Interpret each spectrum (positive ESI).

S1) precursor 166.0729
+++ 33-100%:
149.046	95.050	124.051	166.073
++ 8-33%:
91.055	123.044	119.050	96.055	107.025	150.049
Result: C6H8N5O+; most likely C6H7N5O as [M+H]+. No structure assigned. Likely class: Imidazopyrimidines. RT 0.3 min.
Possible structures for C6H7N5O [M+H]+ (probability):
7-MeG, Cn1cnc2nc(N)nc(O)c21, p=35%
1-Methylguanine, Cn1c(N)nc2nc[nH]c2c1=O, p=5%
none of these, p=60%
Peak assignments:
166.073 C6H8N5O+ precursor
149.046 C6H5N4O+ loss of NH3
124.051 C5H6N3O+ loss of CH2N2
123.044 C5H5N3O+•
107.025 C5H3N2O+ loss of CH5N3

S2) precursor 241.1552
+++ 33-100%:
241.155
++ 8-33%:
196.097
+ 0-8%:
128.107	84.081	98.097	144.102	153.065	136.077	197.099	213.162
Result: Composition C12H21N2O3+; not identified further. RT 0.4 min.
Peak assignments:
241.155 C12H21N2O3+ precursor
196.097 C10H14NO3+ loss of C2H7N
144.102 C7H14NO2+ loss of C5H7NO
136.077 C8H10NO+ loss of C4H11NO2
128.107 C7H14NO+ loss of C5H7NO2
98.097 C6H12N+ loss of C6H9NO3
84.081 C5H10N+ loss of C7H11NO3

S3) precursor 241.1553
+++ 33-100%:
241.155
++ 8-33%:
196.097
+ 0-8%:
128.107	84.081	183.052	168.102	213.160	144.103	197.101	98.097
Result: Composition C12H21N2O3+; not identified further. RT 0.4 min.
Peak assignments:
241.155 C12H21N2O3+ precursor
213.160 C11H21N2O2+ loss of CO
196.097 C10H14NO3+ loss of C2H7N
168.102 C9H14NO2+ loss of C3H7NO
144.103 C7H14NO2+ loss of C5H7NO
128.107 C7H14NO+ loss of C5H7NO2
98.097 C6H12N+ loss of C6H9NO3
84.081 C5H10N+ loss of C7H11NO3

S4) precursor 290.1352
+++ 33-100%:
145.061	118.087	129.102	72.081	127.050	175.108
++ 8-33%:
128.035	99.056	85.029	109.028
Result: C11H20N3O6+; most likely C11H19N3O6 as [M+H]+. No structure assigned. RT 0.4 min.
Possible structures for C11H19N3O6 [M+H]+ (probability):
Asp-Gly-Val, CC(C)C(NC(=O)CNC(=O)C(N)CC(=O)O)C(=O)O, p=10%
CC(C)C(NC(=O)CNC(=O)CC(N)C(=O)O)C(=O)O (in silico), p=7%
none of these, p=83%
Peak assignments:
175.108 C7H15N2O3+ loss of C4H5NO3
145.061 C5H9N2O3+ loss of C6H11NO3
129.102 C6H13N2O+ loss of C5H7NO5
128.035 C5H6NO3+ loss of C6H14N2O3
127.050 C5H7N2O2+ loss of C6H13NO4
118.087 C5H12NO2+ loss of C6H8N2O4
109.028 C6H5O2+ loss of C5H15N3O4
99.056 C4H7N2O+ loss of C7H13NO5
85.029 C4H5O2+
72.081 C4H10N+

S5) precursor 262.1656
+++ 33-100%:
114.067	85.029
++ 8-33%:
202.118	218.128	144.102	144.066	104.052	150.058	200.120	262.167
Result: Level 3: CAR 5:0;O | C12H23NO5 | [M+H]+. RT 0.5 min.
Peak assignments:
144.102 C7H14NO2+ loss of C5H10O3
144.066 C6H10NO3+ loss of C6H14O2
85.029 C4H5O2+ loss of C8H19NO3

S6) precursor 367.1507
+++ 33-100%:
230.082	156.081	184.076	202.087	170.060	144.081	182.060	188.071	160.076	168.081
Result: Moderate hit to 1-beta-D-Glucopyranosyl-L-tryptophan, NC(Cc1cn(C2OC(CO)C(O)C(O)C2O)c2ccccc12)C(=O)O; C17H22N2O7 as [M+H]+. The formula is firmer than the structure. Compound class: Nucleoside and nucleotide analogues. RT 0.6 min.
Peak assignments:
230.082 C13H12NO3+ loss of C4H11NO4
202.087 C12H12NO2+ loss of C5H11NO5
188.071 C11H10NO2+ loss of C6H13NO5
184.076 C12H10NO+ loss of C5H13NO6
182.060 C12H8NO+ loss of C5H15NO6
170.060 C11H8NO+ loss of C6H15NO6
168.081 C12H10N+ loss of C5H13NO7
160.076 C10H10NO+
156.081 C11H10N+
144.081 C10H10N+

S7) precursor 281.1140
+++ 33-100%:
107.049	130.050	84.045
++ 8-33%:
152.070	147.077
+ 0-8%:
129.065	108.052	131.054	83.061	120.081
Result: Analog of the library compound (NC(=O)CCC(NC(=O)CCc1ccccc1)C(=O)O); mass difference +1.9793, +O -CH2. (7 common, 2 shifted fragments) Ion C13H17N2O5+, neutral C13H16N2O5. Treat the relationship as a lead only. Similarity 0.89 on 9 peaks. RT 0.7 min.
Peak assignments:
152.070 C8H10NO2+ loss of C5H7NO3
147.077 C5H11N2O3+ loss of C8H6O2
130.050 C5H8NO3+ loss of C8H9NO2
129.065 C5H9N2O2+ loss of C8H8O3
107.049 C7H7O+ loss of C6H10N2O4
84.045 C4H6NO+ loss of C9H11NO4
83.061 C4H7N2+ loss of C9H10O5

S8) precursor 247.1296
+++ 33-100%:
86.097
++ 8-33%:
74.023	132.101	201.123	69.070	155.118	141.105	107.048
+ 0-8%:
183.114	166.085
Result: C10H19N2O5+; most likely C10H18N2O5 as [M+H]+. No structure assigned. RT 0.8 min.
Possible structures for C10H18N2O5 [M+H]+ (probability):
beta-Aspartylleucine, CC(C)CC(NC(=O)CC(N)C(=O)O)C(=O)O, p=43%
Asp-Ile, CCC(C)C(NC(=O)C(N)CC(=O)O)C(=O)O, p=3%
none of these, p=54%
Peak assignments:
201.123 C9H17N2O3+ loss of CH2O2
183.114 C9H15N2O2+ loss of CH2O2 + H2O
155.118 C8H15N2O+ loss of C2H4O4
86.097 C5H12N+ loss of C5H7NO5
74.023 C2H4NO2+ loss of C8H15NO3
69.070 C5H9+ loss of C5H10N2O5

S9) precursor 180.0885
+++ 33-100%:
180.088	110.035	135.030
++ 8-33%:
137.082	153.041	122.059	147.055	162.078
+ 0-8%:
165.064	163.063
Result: C7H10N5O+; most likely C7H9N5O as [M+H]+. No structure assigned. Likely class: Imidazopyrimidines. RT 0.8 min.
Possible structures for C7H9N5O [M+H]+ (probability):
CN(C)c1nc2nc[nH]c2c(=O)[nH]1, p=32%
none of these, p=68%
Peak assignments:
180.088 C7H10N5O+ precursor
162.078 C7H8N5+ loss of H2O
147.055 C6H5N5+•
137.082 C6H9N4+ loss of HNCO
135.030 C5H3N4O+ loss of C2H7N
122.059 C5H6N4+•
110.035 C4H4N3O+ loss of C3H6N2

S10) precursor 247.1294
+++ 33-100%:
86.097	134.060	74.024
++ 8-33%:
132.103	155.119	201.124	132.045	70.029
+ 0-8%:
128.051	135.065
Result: C10H19N2O5+; most likely C10H18N2O5 as [M+H]+. No structure assigned. RT 0.8 min.
Possible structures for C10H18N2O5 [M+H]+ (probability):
beta-Aspartylleucine, CC(C)CC(NC(=O)CC(N)C(=O)O)C(=O)O, p=45%
none of these, p=55%
Peak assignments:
201.124 C9H17N2O3+ loss of CH2O2
155.119 C8H15N2O+ loss of C2H4O4
134.060 C8H8NO+ loss of C2H11NO4
132.103 C6H14NO2+ loss of C4H5NO3
132.045 C8H6NO+ loss of C2H13NO4
128.051 C9H6N+ loss of CH13NO5
86.097 C5H12N+ loss of C5H7NO5
74.024 C2H4NO2+ loss of C8H15NO3
70.029 C3H4NO+ loss of C7H15NO4

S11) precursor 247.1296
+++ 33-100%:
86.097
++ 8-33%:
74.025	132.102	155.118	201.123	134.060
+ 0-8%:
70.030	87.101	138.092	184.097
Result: C10H19N2O5+; most likely C10H18N2O5 as [M+H]+. No structure assigned. RT 0.9 min.
Possible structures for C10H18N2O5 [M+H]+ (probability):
beta-Aspartylleucine, CC(C)CC(NC(=O)CC(N)C(=O)O)C(=O)O, p=43%
Asp-Ile, CCC(C)C(NC(=O)C(N)CC(=O)O)C(=O)O, p=3%
none of these, p=54%
Peak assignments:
201.123 C9H17N2O3+ loss of CH2O2
155.118 C8H15N2O+ loss of C2H4O4
138.092 C8H12NO+ loss of C2H7NO4
134.060 C8H8NO+ loss of C2H11NO4
132.102 C6H14NO2+ loss of C4H5NO3
86.097 C5H12N+ loss of C5H7NO5
74.025 C2H4NO2+ loss of C8H15NO3
70.030 C3H4NO+ loss of C7H15NO4

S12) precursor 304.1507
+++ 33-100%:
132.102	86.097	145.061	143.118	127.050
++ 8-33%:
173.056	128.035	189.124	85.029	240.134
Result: C12H22N3O6+; most likely C12H21N3O6 as [M+H]+. No structure assigned. Likely class: Polypeptides. RT 1.0 min.
Possible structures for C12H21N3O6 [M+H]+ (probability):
Asp-Gly-Leu, CC(C)CC(NC(=O)CNC(=O)C(N)CC(=O)O)C(=O)O, p=16%
Asp-Gly-Ile, CCC(C)C(NC(=O)CNC(=O)C(N)CC(=O)O)C(=O)O, p=9%
none of these, p=75%
Peak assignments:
189.124 C8H17N2O3+ loss of C4H5NO3
173.056 C6H9N2O4+ loss of C6H13NO2
145.061 C5H9N2O3+ loss of C7H13NO3
143.118 C7H15N2O+ loss of C5H7NO5
132.102 C6H14NO2+ loss of C6H8N2O4
128.035 C5H6NO3+ loss of C7H16N2O3
127.050 C5H7N2O2+ loss of C7H15NO4
86.097 C5H12N+
85.029 C4H5O2+

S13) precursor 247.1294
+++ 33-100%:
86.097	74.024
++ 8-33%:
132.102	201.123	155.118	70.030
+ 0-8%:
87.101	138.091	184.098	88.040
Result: C10H19N2O5+; most likely C10H18N2O5 as [M+H]+. No structure assigned. RT 1.1 min.
Possible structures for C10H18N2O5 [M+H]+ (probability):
beta-Aspartylleucine, CC(C)CC(NC(=O)CC(N)C(=O)O)C(=O)O, p=43%
Asp-Ile, CCC(C)C(NC(=O)C(N)CC(=O)O)C(=O)O, p=3%
none of these, p=54%
Peak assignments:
201.123 C9H17N2O3+ loss of CH2O2
155.118 C8H15N2O+ loss of C2H4O4
138.091 C8H12NO+ loss of C2H7NO4
132.102 C6H14NO2+ loss of C4H5NO3
86.097 C5H12N+ loss of C5H7NO5
74.024 C2H4NO2+ loss of C8H15NO3
70.030 C3H4NO+ loss of C7H15NO4

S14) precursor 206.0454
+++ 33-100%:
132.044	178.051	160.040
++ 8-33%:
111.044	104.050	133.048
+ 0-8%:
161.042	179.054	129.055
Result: [M+H]+, C10H7NO4, O=C(O)c1cc(O)c2cccc(O)c2n1, xanthurenic acid [level 2]. Class: Organoheterocyclic compounds > Quinolines and derivatives. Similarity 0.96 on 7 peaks. RT 1.1 min.
Peak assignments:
178.051 C9H8NO3+ loss of CO
160.040 C9H6NO2+ loss of CH2O2
132.044 C8H6NO+ loss of C2H2O3
104.050 C7H6N+ loss of C3H2O4

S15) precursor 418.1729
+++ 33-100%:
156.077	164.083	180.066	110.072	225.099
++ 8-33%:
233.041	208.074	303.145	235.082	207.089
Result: C19H24N5O6+; most likely C19H23N5O6 as [M+H]+. No structure assigned. RT 1.2 min.
Possible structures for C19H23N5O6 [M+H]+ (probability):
NC(CC(=O)O)C(=O)NC(Cc1cnc[nH]1)C(=O)NC(Cc1ccccc1)C(=O)O, p=45%
NC(CC(=O)O)C(=O)NC(Cc1ccccc1)C(=O)NC(Cc1cnc[nH]1)C(=O)O, p=14%
NC(Cc1ccccc1)C(=O)NC(CC(=O)O)C(=O)NC(Cc1cnc[nH]1)C(=O)O, p=7%
none of these, p=34%
Peak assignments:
233.041 C5H7N5O6+•
225.099 C9H13N4O3+ loss of C10H11NO3
208.074 C11H12O4+•
207.089 C9H11N4O2+
180.066 C9H10NO3+
164.083 C8H10N3O+
156.077 C6H10N3O2+
110.072 C5H8N3+

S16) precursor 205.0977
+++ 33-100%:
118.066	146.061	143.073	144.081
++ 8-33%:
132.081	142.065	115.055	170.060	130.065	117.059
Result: [M+H]+, C11H12N2O2, c1cccc2c(CC(N)C(=O)O)c[nH]c12, Tryptophan [level 2]. Class: Organoheterocyclic compounds / Indoles and derivatives. RT 1.2 min.
Peak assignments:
170.060 C11H8NO+ loss of H2O + NH3
146.061 C9H8NO+ loss of C2H5NO
144.081 C10H10N+ loss of CH3NO2
143.073 C10H9N+•
142.065 C10H8N+ loss of CH5NO2
132.081 C9H10N+ loss of C2H3NO2
130.065 C9H8N+ indolylmethyl (quinolinium)
118.066 C8H8N+ loss of C3H5NO2
117.059 C8H7N+•
115.055 C9H7+ loss of C2H6N2O2

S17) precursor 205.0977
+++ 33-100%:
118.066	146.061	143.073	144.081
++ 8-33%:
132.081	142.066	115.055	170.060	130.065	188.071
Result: [M+H]+, C11H12N2O2, NC(Cc1c[nH]c2ccccc12)C(=O)O, Tryptophan [level 2]. (Organoheterocyclic compounds / Indoles and derivatives). RT 1.3 min.
Peak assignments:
188.071 C11H10NO2+ loss of NH3
170.060 C11H8NO+ loss of H2O + NH3
146.061 C9H8NO+ loss of C2H5NO
144.081 C10H10N+ loss of CH3NO2
143.073 C10H9N+•
142.066 C10H8N+ loss of CH5NO2
132.081 C9H10N+ loss of C2H3NO2
130.065 C9H8N+ indolylmethyl (quinolinium)
118.066 C8H8N+ loss of C3H5NO2
115.055 C9H7+ loss of C2H6N2O2

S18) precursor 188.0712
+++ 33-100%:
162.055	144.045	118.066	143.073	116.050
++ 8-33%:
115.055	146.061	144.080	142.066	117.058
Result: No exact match. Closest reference: Methyl indole-3-carboxylate, COC(=O)c1c[nH]c2ccccc12 ([M+H]+ 176.0706), shifted by +12.0000 (+C). (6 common, 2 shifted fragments) That gives C11H9NO2 ([M+H]+). The formula is firmer than the structure. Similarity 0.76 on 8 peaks. RT 1.3 min.
Peak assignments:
162.055 C9H8NO2+ loss of C2H2
146.061 C9H8NO+ loss of C2H2O
144.045 C9H6NO+ loss of C2H4O
118.066 C8H8N+ loss of C3H2O2
117.058 C8H7N+•
116.050 C8H6N+ loss of C3H4O2

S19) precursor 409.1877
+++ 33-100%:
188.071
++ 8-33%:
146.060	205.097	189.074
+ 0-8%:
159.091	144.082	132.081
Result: Composition C22H25N4O4+; not identified further. Likely class: Indoles and derivatives. RT 1.4 min.
Possible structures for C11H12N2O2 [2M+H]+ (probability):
Tryptophan, NC(Cc1c[nH]c2ccccc12)C(=O)O, p=30%
none of these, p=70%
Peak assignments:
205.097 C11H13N2O2+
188.071 C11H10NO2+
159.091 C10H11N2+
146.060 C9H8NO+
144.082 C10H10N+

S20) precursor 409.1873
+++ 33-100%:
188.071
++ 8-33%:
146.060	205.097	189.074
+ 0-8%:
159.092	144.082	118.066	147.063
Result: Composition C22H25N4O4+; not identified further. Likely class: Indoles and derivatives. RT 1.4 min.
Possible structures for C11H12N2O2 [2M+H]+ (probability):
Tryptophan, NC(Cc1c[nH]c2ccccc12)C(=O)O, p=30%
none of these, p=70%
Peak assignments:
205.097 C11H13N2O2+
188.071 C11H10NO2+
159.092 C10H11N2+
146.060 C9H8NO+
144.082 C10H10N+

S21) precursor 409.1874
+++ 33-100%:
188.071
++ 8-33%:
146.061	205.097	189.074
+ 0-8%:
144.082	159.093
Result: Composition C22H25N4O4+; not identified further. Likely class: Indoles and derivatives. RT 1.4 min.
Possible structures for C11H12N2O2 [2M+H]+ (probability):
Tryptophan, NC(Cc1c[nH]c2ccccc12)C(=O)O, p=30%
none of these, p=70%
Peak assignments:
205.097 C11H13N2O2+
188.071 C11H10NO2+
159.093 C10H11N2+
146.061 C9H8NO+
144.082 C10H10N+

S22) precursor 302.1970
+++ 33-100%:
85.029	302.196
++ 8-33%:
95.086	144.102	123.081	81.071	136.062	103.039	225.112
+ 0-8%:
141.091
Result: [M+H]+ of CAR 8:1;O, C15H27NO5 (rule-based lipid annotation). Only the carbons, unsaturation and extra oxygens of the chain are known. RT 1.5 min.
Peak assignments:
302.196 C15H28NO5+ precursor
144.102 C7H14NO2+ loss of C8H14O3
141.091 C8H13O2+ loss of C7H15NO3
123.081 C8H11O+ loss of C7H17NO4
103.039 C4H7O3+ loss of C11H21NO2
95.086 C7H11+
85.029 C4H5O2+
81.071 C6H9+

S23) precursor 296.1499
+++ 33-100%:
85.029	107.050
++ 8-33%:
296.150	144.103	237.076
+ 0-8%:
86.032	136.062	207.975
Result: Composition C15H22NO5+; not identified further. Likely class: Fatty Acyls. RT 1.6 min.
Possible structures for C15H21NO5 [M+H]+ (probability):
4-hydroxyphenylacetoylcarnitine, C[N+](C)(C)CC(CC(=O)[O-])OC(=O)Cc1ccc(O)cc1, p=28%
C[N+](C)(C)CC(CC(=O)[O-])OC(=O)Cc1cccc(O)c1 (in silico), p=3%
none of these, p=69%
Peak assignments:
296.150 C15H22NO5+ precursor
237.076 C12H13O5+ loss of C3H9N
144.103 C7H14NO2+ loss of C8H8O3
107.050 C7H7O+ loss of C8H15NO4
85.029 C4H5O2+

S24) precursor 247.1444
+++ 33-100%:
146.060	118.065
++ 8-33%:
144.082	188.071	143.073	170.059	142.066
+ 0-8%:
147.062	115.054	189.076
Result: Composition C14H19N2O2+; not identified further. Likely class: Carboxylic acids and derivatives. RT 1.6 min.
Peak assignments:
188.071 C11H10NO2+ loss of C3H9N
146.060 C9H8NO+ loss of C5H11NO
144.082 C10H10N+ loss of C4H9NO2
143.073 C10H9N+•
142.066 C10H8N+ loss of C4H11NO2
118.065 C8H8N+ loss of C6H11NO2
115.054 C9H7+ loss of C5H12N2O2

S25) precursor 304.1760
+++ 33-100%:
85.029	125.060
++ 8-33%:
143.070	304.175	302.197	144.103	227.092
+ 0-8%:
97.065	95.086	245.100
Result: Lipid: CAR 7:1;O2 (C14H25NO6, [M+H]+). RT 1.7 min.
Peak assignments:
304.175 C14H26NO6+ precursor
227.092 C11H15O5+ loss of C3H11NO
144.103 C7H14NO2+ loss of C7H12O4
143.070 C7H11O3+ loss of C7H15NO3
125.060 C7H9O2+ loss of C7H17NO4
97.065 C6H9O+
95.086 C7H11+
85.029 C4H5O2+

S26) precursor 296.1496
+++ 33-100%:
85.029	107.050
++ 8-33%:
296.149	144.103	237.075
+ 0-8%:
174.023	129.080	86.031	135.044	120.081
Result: Composition C15H22NO5+; not identified further. Likely class: Fatty Acyls. RT 1.7 min.
Possible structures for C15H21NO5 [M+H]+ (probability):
4-hydroxyphenylacetoylcarnitine, C[N+](C)(C)CC(CC(=O)[O-])OC(=O)Cc1ccc(O)cc1, p=28%
C[N+](C)(C)CC(CC(=O)[O-])OC(=O)Cc1cccc(O)c1 (in silico), p=3%
none of these, p=69%
Peak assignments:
296.149 C15H22NO5+ precursor
144.103 C7H14NO2+ loss of C8H8O3
107.050 C7H7O+ loss of C8H15NO4
85.029 C4H5O2+

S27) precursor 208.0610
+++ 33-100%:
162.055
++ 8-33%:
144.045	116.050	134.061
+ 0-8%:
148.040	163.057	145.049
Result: C10H10NO4+; most likely C10H9NO4 as [M+H]+. No structure assigned. Likely class: Indoles and derivatives. RT 1.8 min.
Possible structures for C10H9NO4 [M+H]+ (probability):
2-(7-hydroxy-2-oxo-1,3-dihydroindol-3-yl)acetic acid, O=C(O)CC1C(=O)Nc2c(O)cccc21, p=14%
2-(6-hydroxy-2-oxo-1,3-dihydroindol-3-yl)acetic acid, O=C(O)CC1C(=O)Nc2cc(O)ccc21, p=5%
2-(5-hydroxy-2-oxo-1,3-dihydroindol-3-yl)acetic acid, O=C(O)CC1C(=O)Nc2ccc(O)cc21 (in silico), p=3%
none of these, p=78%
Peak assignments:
162.055 C9H8NO2+ loss of CH2O2
148.040 C8H6NO2+ loss of C2H4O2
144.045 C9H6NO+ loss of CH2O2 + H2O
134.061 C8H8NO+ loss of C2H2O3
116.050 C8H6N+ loss of C2H4O4

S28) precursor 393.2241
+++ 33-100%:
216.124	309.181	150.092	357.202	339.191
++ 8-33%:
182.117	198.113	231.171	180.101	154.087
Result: C17H33N2O8+; most likely C17H32N2O8 as [M+H]+. No structure assigned. Likely class: Carboxylic acids and derivatives. RT 1.9 min.
Peak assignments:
357.202 C17H29N2O6+ loss of 2 H2O
309.181 C16H25N2O4+ loss of CH8O4
231.171 C11H23N2O3+ loss of C6H10O5
216.124 C10H18NO4+ loss of C7H15NO4
198.113 C10H16NO3+ loss of C7H17NO5
182.117 C10H16NO2+
154.087 C8H12NO2+
150.092 C9H12NO+

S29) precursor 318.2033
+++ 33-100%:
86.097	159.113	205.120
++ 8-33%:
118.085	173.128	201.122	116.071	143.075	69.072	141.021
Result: C14H28N3O5+; most likely C14H27N3O5 as [M+H]+. No structure assigned. Likely class: Polypeptides. RT 1.9 min.
Possible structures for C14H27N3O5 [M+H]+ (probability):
Ile-Ser-Val, CCC(C)C(N)C(=O)NC(CO)C(=O)NC(C(=O)O)C(C)C, p=44%
none of these, p=56%
Peak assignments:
205.120 C8H17N2O4+ loss of C6H11NO
173.128 C8H17N2O2+ loss of C6H11NO3
159.113 C7H15N2O2+ loss of C7H13NO3
116.071 C5H10NO2+
86.097 C5H12N+

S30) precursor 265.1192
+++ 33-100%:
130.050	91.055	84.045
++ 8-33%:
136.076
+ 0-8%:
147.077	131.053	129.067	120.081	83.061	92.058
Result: C13H16N2O4, seen as [M+H]+. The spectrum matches Phenylacetylglutamine, NC(=O)CCC(NC(=O)Cc1ccccc1)C(=O)O (MSI level 2). Class: Organic acids and derivatives > Carboxylic acids and derivatives. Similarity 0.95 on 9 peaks. RT 1.9 min.
Peak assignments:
147.077 C5H11N2O3+ loss of C8H6O
136.076 C8H10NO+ loss of C5H7NO3
130.050 C5H8NO3+ loss of C8H9NO
129.067 C5H9N2O2+ loss of C8H8O2
91.055 C7H7+ benzyl/tropylium
84.045 C4H6NO+ loss of C9H11NO3
83.061 C4H7N2+ loss of C9H10O4

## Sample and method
Source: Homo sapiens
MS platform: maXis
Run details: material: urine; clinical group: pregnant; treatment: before probiotic supplement; method: C18 RP-UHPLC, positive, Bruker maXis Impact
Data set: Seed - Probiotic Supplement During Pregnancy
